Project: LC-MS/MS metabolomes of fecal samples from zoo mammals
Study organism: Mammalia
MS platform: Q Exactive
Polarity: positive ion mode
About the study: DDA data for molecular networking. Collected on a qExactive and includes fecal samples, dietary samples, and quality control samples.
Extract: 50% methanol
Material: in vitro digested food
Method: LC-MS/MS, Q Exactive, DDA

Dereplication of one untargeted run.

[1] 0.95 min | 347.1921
72.0808:100[C4H10N+] 74.0599:6[C3H8NO+] 84.0445:6[C4H6NO+] 84.0807:8[C5H10N+] 86.0964:74[C5H12N+] 101.0711:5[C4H9N2O+] 102.0550:5[C4H8NO2+] 117.1022:23[C5H13N2O+] 120.0655:7[C4H10NO3+] 129.1021:23[C6H13N2O+] 130.0497:4 131.1178:23[C6H15N2O+] 136.0618:9 143.1176:8[C7H15N2O+] 147.0762:5[C5H11N2O3+] 147.1127:4[C6H15N2O2+] 159.0764:4 171.1127:3 173.1283:25[C8H17N2O2+] 177.0868:6[C6H13N2O4+] 183.1124:5[C9H15N2O2+] 187.1079:13[C8H15N2O3+] 194.0807:5 201.1235:8[C9H17N2O3+] 208.0964:3 211.1072:12[C10H15N2O3+] 213.0867:8[C9H13N2O4+] 216.0978:11[C8H14N3O4+] 217.0815:9[C8H13N2O5+] 225.1232:7[C11H17N2O3+] 228.1341:9[C10H18N3O3+] 230.1135:14[C9H16N3O4+] 231.0972:11[C9H15N2O5+] 234.1083:6[C8H16N3O5+] 242.1497:6[C11H20N3O3+] 248.1238:5[C9H18N3O5+ (C5H9NO lost)]
C14H27N4O6+; most likely C14H26N4O6 as [M+H]+. No structure assigned. (p = 0.98).
Chance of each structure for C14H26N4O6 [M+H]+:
  Leu-Gln-Ser, CC(C)CC(N)C(=O)NC(CCC(N)=O)C(=O)NC(CO)C(=O)O: 10%
  Ile-Gln-Ser, CCC(C)C(N)C(=O)NC(CCC(N)=O)C(=O)NC(CO)C(=O)O: 4%
  other: 86%

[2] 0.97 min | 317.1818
69.0699:5[C5H9+] 70.0652:8[C4H8N+] 72.0808:42[C4H10N+] 83.0604:4 84.0443:8[C4H6NO+] 84.0808:13[C5H10N+] 86.0964:100[C5H12N+] 90.0550:16[C3H8NO2+] 101.0709:6[C4H9N2O+] 102.0550:4 129.0658:4 129.1022:26[C6H13N2O+] 130.0498:14[C5H8NO3+] 131.1179:15[C6H15N2O+] 133.0608:9[C4H9N2O3+] 143.1178:58[C7H15N2O+] 147.0763:17[C5H11N2O3+] 147.1120:5[C6H15N2O2+] 148.0605:12[C5H10NO4+] 157.1337:8[C8H17N2O+] 159.1126:3 171.1125:10[C8H15N2O2+] 182.1289:26[C9H16N3O+] 183.1127:32[C9H15N2O2+] 185.1280:3 186.0872:22[C7H12N3O3+] 187.0712:24[C7H11N2O4+] 200.1392:9[C9H18N3O2+] 204.0977:25[C7H14N3O4+] 210.1233:6[C10H16N3O2+] 211.1073:3 218.1135:4[C8H16N3O4+ (C5H9NO lost)] 218.1496:3 225.1233:5[C11H17N2O3+ (C2H8N2O2 lost)] 242.1490:3 299.1712:6[C13H23N4O4+ (H2O lost)]
C13H25N4O5+; most likely C13H24N4O5 as [M+H]+. No structure assigned. (p = 0.95)

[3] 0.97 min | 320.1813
56.0498:2 60.0446:7[C2H6NO+] 72.0808:30[C4H10N+] 74.0600:11[C3H8NO+] 86.0964:18[C5H12N+] 87.0553:4[C3H7N2O+] 101.0708:8[C4H9N2O+] 110.0713:7[C5H8N3+] 118.0862:2 120.0656:7[C4H10NO3+] 127.0501:3 128.1069:7[C7H14NO+] 129.1020:5[C6H13N2O+] 142.1227:3 143.1177:3 145.0968:2 156.0764:4 157.0610:7[C6H9N2O3+] 159.1126:3 169.0970:3 173.1284:100[C8H17N2O2+] 174.0873:6[C6H12N3O3+] 174.1324:3 185.0914:3 187.1078:2 187.1440:6[C9H19N2O2+] 201.1231:13[C9H17N2O3+] 202.0823:3 203.1013:4 205.1188:3 207.0974:5[C7H15N2O5+] 210.0872:3 215.1026:3 215.1388:3 221.1125:4 256.1288:5[C11H18N3O4+ (C2H8O2 lost)]
C13H26N3O6+; most likely C13H25N3O6 as [M+H]+. No structure assigned. Class: Polypeptides. (p = 0.96).
Chance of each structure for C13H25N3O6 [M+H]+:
  Thr-Val-Thr, CC(C)C(NC(=O)C(N)C(C)O)C(=O)NC(C(=O)O)C(C)O: 46%
  other: 54%

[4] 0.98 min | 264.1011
56.0498:37[C3H6N+] 61.0109:59[C2H5S+] 70.0288:6[C3H4NO+] 70.0653:5[C4H8N+] 72.0808:6[C4H10N+] 84.0444:8[C4H6NO+] 84.0807:6[C5H10N+] 87.0553:74[C3H7N2O+] 102.0549:3 104.0528:100[C4H10NS+] 124.0393:13[C6H6NO2+] 125.0707:7[C6H9N2O+] 133.0319:24[C5H9O2S+] 136.0392:7[C7H6NO2+] 150.0583:57[C5H12NO2S+] 153.0657:37[C7H9N2O2+] 154.0499:28[C7H8NO3+] 157.0607:32[C6H9N2O3+] 158.9965:7 159.0586:63[C6H11N2OS+] 162.9913:6 170.0925:26[C7H12N3O2+ (C2H6O2S lost)] 171.0767:14[C7H11N2O3+ (C2H7NOS lost)] 177.0070:6 181.0606:9[C8H9N2O3+ (CH9NOS lost)] 182.0449:52 184.0426:64[C8H10NO2S+ (CH8N2O2 lost)] 187.0534:32[C7H11N2O2S+ (C2H7NO2 lost)] 199.0715:13[C8H11N2O4+ (CH7NS lost)] 202.0535:19[C8H12NO3S+ (CH6N2O lost)] 205.0640:81[C7H13N2O3S+ (C2H5NO lost)] 212.0374:18 218.0954:3 229.0636:12[C9H13N2O3S+ (H2O + NH3 lost)] 230.0480:46 247.0745:13[C9H15N2O4S+ (NH3 lost)]
C9H18N3O4S+; most likely C9H17N3O4S as [M+H]+. No structure assigned. Class: Carboxylic acids and derivatives. (p = 1.00).
Chance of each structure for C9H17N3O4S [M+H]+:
  Asn-Met, CSCCC(NC(=O)C(N)CC(N)=O)C(=O)O: 47%
  other: 53%

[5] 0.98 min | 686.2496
85.0284:6[C4H5O2+] 97.0283:1 119.0490:6[C8H7O+] 123.0440:8[C7H7O2+] 127.0392:6[C6H7O3+] 136.0757:67 137.0790:1 145.0497:7[C6H9O4+] 147.0441:7[C9H7O2+] 163.0605:1 165.0546:89[C9H9O3+] 166.0577:3 182.0811:100[C9H12NO3+] 183.0850:4
The ion is best explained as C27H44NO19+.

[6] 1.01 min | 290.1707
60.0447:1 69.0700:2 70.0652:10[C4H8N+] 72.0808:81[C4H10N+] 74.0600:4 84.0443:2 86.0964:77[C5H12N+] 87.0997:1 101.0709:1 102.0549:3 106.0496:3 115.0865:1 120.0654:12[C4H10NO3+] 129.1021:5[C6H13N2O+] 130.0502:3 142.0861:2 143.1178:100[C7H15N2O+] 144.1214:2 157.0974:3 157.1335:24[C8H17N2O+] 159.0278:13 159.0764:8[C6H11N2O3+] 169.0973:1 171.1127:17[C8H15N2O2+] 173.0923:12[C7H13N2O3+] 173.1285:12[C8H17N2O2+] 175.1194:6 177.0867:13[C6H13N2O4+] 185.1282:8[C9H17N2O2+] 187.1075:22[C8H15N2O3+] 191.1030:5[C7H15N2O4+ (C5H9NO lost)] 201.0866:1 201.1232:7[C9H17N2O3+ (C3H7NO2 lost)] 203.1021:1 219.1341:3 272.1601:4[C12H22N3O4+ (H2O lost)]
C12H24N3O5+; most likely C12H23N3O5 as [M+H]+. No structure assigned. (p = 0.99)

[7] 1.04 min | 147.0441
55.9347:3 70.9580:1 72.0808:1 84.0444:5 84.0808:7 87.0441:1 88.9684:3 91.0542:13[C7H7+ (C2O2 lost)] 103.0542:5[C8H7+ (CO2 lost)] 119.0491:100[C8H7O+ (CO lost)] 120.0524:5 123.9645:2 128.9507:20 130.0498:4 130.0862:4 147.0439:44[C9H7O2+ (precursor)]
Composition C9H7O2+; not identified further. Possibly formed in the source. (p = 1.00)

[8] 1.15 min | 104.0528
53.0390:2 56.0498:45[C3H6N+ (CH4S lost)] 56.9651:7 58.0654:1 60.0811:5[C3H10N+ (CS lost)] 61.0109:100[C2H5S+ (C2H5N lost)] 71.9520:1 84.9597:22 85.0284:1 95.0491:3
Composition C4H10NS+; not identified further. Possibly formed in the source. (p = 1.00)

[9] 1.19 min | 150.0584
56.0498:70[C3H6N+ (C2H6O2S lost)] 61.0109:22[C2H5S+ (C3H7NO2 lost)] 71.9293:3 72.9372:8 74.0236:3[C2H4NO2+ (C3H8S lost)] 74.0601:7[C3H8NO+ (C2H4OS lost)] 85.0285:1 87.0263:7[C4H7S+ (CH5NO2 lost)] 89.9399:10 90.9032:4 90.9478:1 102.0549:24[C4H8NO2+ (CH4S lost)] 104.0528:100[C4H10NS+ (CH2O2 lost)] 105.0564:1 107.9503:12 113.9636:12 121.0284:2 122.0192:3 125.9613:6 128.0193:1 130.9665:14 131.9296:3 131.9739:3 133.0318:70[C5H9O2S+ (NH3 lost)] 134.0346:1 150.0580:13[C5H12NO2S+ (precursor)]
[M+H]+ of Methionine (C5H11NO2S); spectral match. CSCCC(N)C(=O)O

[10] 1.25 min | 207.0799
56.0498:12[C3H6N+] 60.0448:2[C2H6NO+] 61.0110:2[C2H5S+] 68.0496:2[C4H6N+] 70.0652:4[C4H8N+] 72.0808:1[C4H10N+] 73.0841:1 74.0600:4[C3H8NO+] 84.0806:4[C5H10N+] 102.0549:5[C4H8NO2+] 104.0528:43[C4H10NS+] 110.0711:2 113.0709:75[C5H9N2O+ (C2H6O2S lost)] 120.0654:1 123.0443:2 128.0224:1 128.0709:1 130.0497:2[C5H8NO3+ (C2H7NS lost)] 130.0861:1[C6H12NO2+ (CH3NOS lost)] 133.0317:38[C5H9O2S+ (*C(CCSC)C(=O)O)] 148.8788:1 150.0583:100[C5H12NO2S+ (*NC(CCSC)C(=O)O)] 151.0180:1 151.0611:2 159.0765:39[C6H11N2O3+ (CH4S lost)] 161.0742:11[C6H13N2OS+ (CH2O2 lost)] 162.9618:1 167.7966:1 174.0178:2 184.9692:4 190.0536:1[C7H12NO3S+ (NH3 lost)] 207.0793:2[C7H15N2O3S+ (precursor)]
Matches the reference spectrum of Glycyl-dl-methionine. Formula C7H14N2O3S, ion [M+H]+, structure CSCCC(NC(=O)CN)C(=O)O. No standard was run, so an isomer is possible. (Organic acids and derivatives / Carboxylic acids and derivatives)

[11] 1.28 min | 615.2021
72.0810:2 74.0601:5[C3H8NO+] 84.0445:2 101.0709:4 130.0500:5[C5H8NO3+] 147.0763:5[C5H11N2O3+] 153.0660:12[C7H9N2O2+] 155.0813:8 170.0915:3 171.0763:8 173.0919:8 183.0763:10[C8H11N2O3+] 199.0709:23 201.0866:8 216.0980:19[C8H14N3O4+] 244.1288:9[C10H18N3O4+] 254.1120:3 256.0920:5[C10H14N3O5+] 273.1193:41[C10H17N4O5+] 281.1261:3 282.1081:13[C12H16N3O5+] 299.1348:100[C12H19N4O5+] 314.0752:3 317.1448:5 335.1344:10 352.1611:5 353.1458:5 455.1889:3 464.1782:4 481.2029:15
C20H36N6O14P+; most likely C20H35N6O14P as [M+H]+. No structure assigned. (p = 0.92).
Chance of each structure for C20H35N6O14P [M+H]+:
  CC(NC(=O)C(N)CCC(=O)O)C(=O)NC(C(=O)NC(COP(=O)(O)O)C(=O)NC(CCC(N)=O)C(=O)O)C(C)O (in silico): 15%
  other: 85%

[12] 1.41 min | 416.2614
70.0652:15[C4H8N+] 72.0808:4 84.0445:3 86.0964:30[C5H12N+] 101.0709:4 110.0714:4[C5H8N3+] 112.0868:9[C5H10N3+] 113.0709:5[C5H9N2O+] 115.0867:8[C5H11N2O+] 129.1021:5[C6H13N2O+] 130.0500:6[C5H8NO3+] 147.0764:22[C5H11N2O3+] 157.1086:6[C6H13N4O+] 158.0925:4 175.1189:9[C6H15N4O2+] 183.1490:4[C10H19N2O+] 185.1033:6[C7H13N4O2+] 186.1231:10[C8H16N3O2+] 187.0713:3 187.1076:5[C8H15N2O3+] 211.1440:8[C11H19N2O2+] 214.1176:3 225.1705:10[C11H21N4O+] 244.1289:4[C10H18N3O4+] 253.1656:64[C12H21N4O2+] 254.1681:4 270.1920:40[C12H24N5O2+] 271.1729:7[C7H23N6O5+] 286.1507:29[C11H20N5O4+] 288.2028:100[C12H26N5O3+] 289.2047:6 303.1770:6[C11H23N6O4+] 371.2408:9[C16H31N6O4+ (CH3NO lost)] 382.2081:4 399.2349:16[C17H31N6O5+ (NH3 lost)] 416.2612:100[C17H34N7O5+ (precursor)]
C17H34N7O5+; most likely C17H33N7O5 as [M+H]+. No structure assigned. (p = 0.99)

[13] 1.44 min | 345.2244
60.0559:4 70.0652:62[C4H8N+] 71.0684:4 72.0808:11[C4H10N+] 84.0808:3[C5H10N+] 86.0964:38[C5H12N+] 112.0866:5[C5H10N3+] 113.0709:5[C5H9N2O+] 115.0865:10[C5H11N2O+] 129.1019:3[C6H13N2O+] 141.1019:6[C7H13N2O+] 152.0566:36[C5H6N5O+] 156.1133:7[C7H14N3O+] 169.0974:5[C8H13N2O2+] 169.1335:24[C9H17N2O+] 170.1371:7 171.1126:4[C8H15N2O2+] 173.0917:10[C7H13N2O3+] 175.1194:7[C6H15N4O2+] 185.1042:6 187.1075:6[C8H15N2O3+] 197.1283:5[C10H17N2O2+] 211.1437:4[C11H19N2O2+] 215.1137:27[C8H15N4O3+] 229.1304:6[C9H17N4O3+] 232.1406:8[C8H18N5O3+] 239.1500:6[C11H19N4O2+] 246.1553:5[C9H20N5O3+ (C5H9NO lost)] 253.1657:45[C12H21N4O2+ (C2H8N2O2 lost)] 270.1919:11[C12H24N5O2+ (C2H5NO2 lost)] 274.1873:16[C11H24N5O3+ (C3H5NO lost)] 286.1762:7[C13H24N3O4+ (CH5N3 lost)] 288.2026:15[C12H26N5O3+ (C2H3NO lost)] 310.1868:10[C14H24N5O3+ (H2O + NH3 lost)] 328.1970:10[C14H26N5O4+ (NH3 lost)] 345.2240:100[C14H29N6O4+ (precursor)]
C14H29N6O4+; most likely C14H28N6O4 as [M+H]+. No structure assigned. Class: Polypeptides. (p = 0.95).
Chance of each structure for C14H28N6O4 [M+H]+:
  Leu-Arg-Gly, CC(C)CC(N)C(=O)NC(CCCN=C(N)N)C(=O)NCC(=O)O: 6%
  Ile-Arg-Gly, CCC(C)C(N)C(=O)NC(CCCN=C(N)N)C(=O)NCC(=O)O: 5%
  other: 89%

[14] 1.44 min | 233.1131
55.0547:1 60.0559:1 70.0652:4[C4H8N+] 72.0808:29[C4H10N+] 74.0600:2 84.9597:1 86.0964:100[C5H12N+] 87.0553:2 87.0997:2 88.0393:19[C3H6NO2+] 102.0549:2 118.0862:28[C5H12NO2+] 120.0656:8[C4H10NO3+] 127.0866:11[C6H11N2O+] 129.1023:2 130.0502:2 141.1023:1 142.0863:3 152.0706:18[C8H10NO2+ (CH7NO3 lost)] 153.0743:1 155.0814:1 169.0972:3 170.0813:3 173.0921:12[C7H13N2O3+ (C2H4O2 lost)] 187.1077:21[C8H15N2O3+ (CH2O2 lost)] 198.0758:10[C9H12NO4+ (H2O + NH3 lost)] 215.1006:1 233.1128:1[C9H17N2O5+ (precursor)]
C9H17N2O5+; most likely C9H16N2O5 as [M+H]+. No structure assigned. Class: Carboxylic acids and derivatives. (p = 1.00).
Chance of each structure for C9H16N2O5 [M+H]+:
  Aspartyl-Valine, CC(C)C(NC(=O)C(N)CC(=O)O)C(=O)O: 18%
  other: 82%

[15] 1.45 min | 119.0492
58.0655:1 59.0733:1 65.0388:6[C5H5+ (C3H2O lost)] 72.0808:8 74.0601:2 91.0542:100[C7H7+ (CO lost)] 92.0575:5 93.0698:1 97.0076:1 103.0542:3 119.0491:62[C8H7O+ (precursor)]
Composition C8H7O+; not identified further. Possibly formed in the source. (p = 0.99)

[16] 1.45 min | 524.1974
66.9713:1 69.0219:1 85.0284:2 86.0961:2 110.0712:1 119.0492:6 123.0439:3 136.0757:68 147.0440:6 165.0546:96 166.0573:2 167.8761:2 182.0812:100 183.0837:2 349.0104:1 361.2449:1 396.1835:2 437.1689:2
No annotation.

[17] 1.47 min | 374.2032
70.0652:75[C4H8N+] 72.0808:21[C4H10N+] 84.0444:14[C4H6NO+] 84.0808:29[C5H10N+] 86.0964:100[C5H12N+] 101.0709:10[C4H9N2O+] 129.0658:15[C5H9N2O2+] 129.1022:46[C6H13N2O+] 130.0499:16[C5H8NO3+] 131.1180:23[C6H15N2O+] 133.0608:17[C4H9N2O3+] 143.1176:5[C7H15N2O+] 147.0763:28[C5H11N2O3+] 147.1128:5[C6H15N2O2+] 171.1125:6[C8H15N2O2+] 183.1124:10[C9H15N2O2+] 187.0717:8[C7H11N2O4+] 197.1288:8[C10H17N2O2+] 199.1077:24[C9H15N2O3+] 200.1391:18[C9H18N3O2+] 201.1237:6[C9H17N2O3+] 204.0985:6[C7H14N3O4+] 212.1029:7[C9H14N3O3+] 215.1386:9[C10H19N2O3+] 217.1181:6[C9H17N2O4+] 225.1223:7 227.1017:9[C10H15N2O4+] 229.1184:9[C10H17N2O4+] 239.1138:8[C10H15N4O3+] 240.0975:9[C10H14N3O4+] 241.0805:6 242.1493:8[C11H20N3O3+] 243.1092:9[C9H15N4O4+] 244.0936:8[C9H14N3O5+] 259.0918:12[C10H15N2O6+] 356.1926:6[C15H26N5O5+ (H2O lost)]
C15H28N5O6+; most likely C15H27N5O6 as [M+H]+. No structure assigned. Class: Polypeptides. (p = 0.98)

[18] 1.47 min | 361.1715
60.0558:6 70.0652:31[C4H8N+] 72.0808:93[C4H10N+] 84.0444:17[C4H6NO+] 84.0808:33[C5H10N+] 86.0964:90[C5H12N+] 87.0552:7[C3H7N2O+] 101.0707:9[C4H9N2O+] 101.1073:6[C5H13N2+] 112.0867:6[C5H10N3+] 129.1021:100[C6H13N2O+] 130.0500:7[C5H8NO3+] 133.0608:17[C4H9N2O3+] 134.0445:13[C4H8NO4+] 147.0763:15[C5H11N2O3+] 155.0813:7[C7H11N2O2+] 157.0968:7[C7H13N2O2+] 171.1127:7[C8H15N2O2+] 182.1288:10[C9H16N3O+] 183.1129:29[C9H15N2O2+] 187.1075:15[C8H15N2O3+] 187.1441:6[C9H19N2O2+] 197.1648:10[C11H21N2O+] 200.1389:8[C9H18N3O2+] 201.1228:11[C9H17N2O3+] 211.1072:9[C10H15N2O3+] 214.0348:6[C8H8NO6+] 226.0819:8[C9H12N3O4+] 228.1344:7[C10H18N3O3+] 231.0619:14[C8H11N2O6+] 242.1861:8[C12H24N3O2+] 248.0873:15[C8H14N3O6+] 260.1246:9[C10H18N3O5+] 262.1511:25 280.1274:9 344.1925:8
C14H25N4O7+; most likely C14H24N4O7 as [M+H]+. No structure assigned. (p = 0.94)
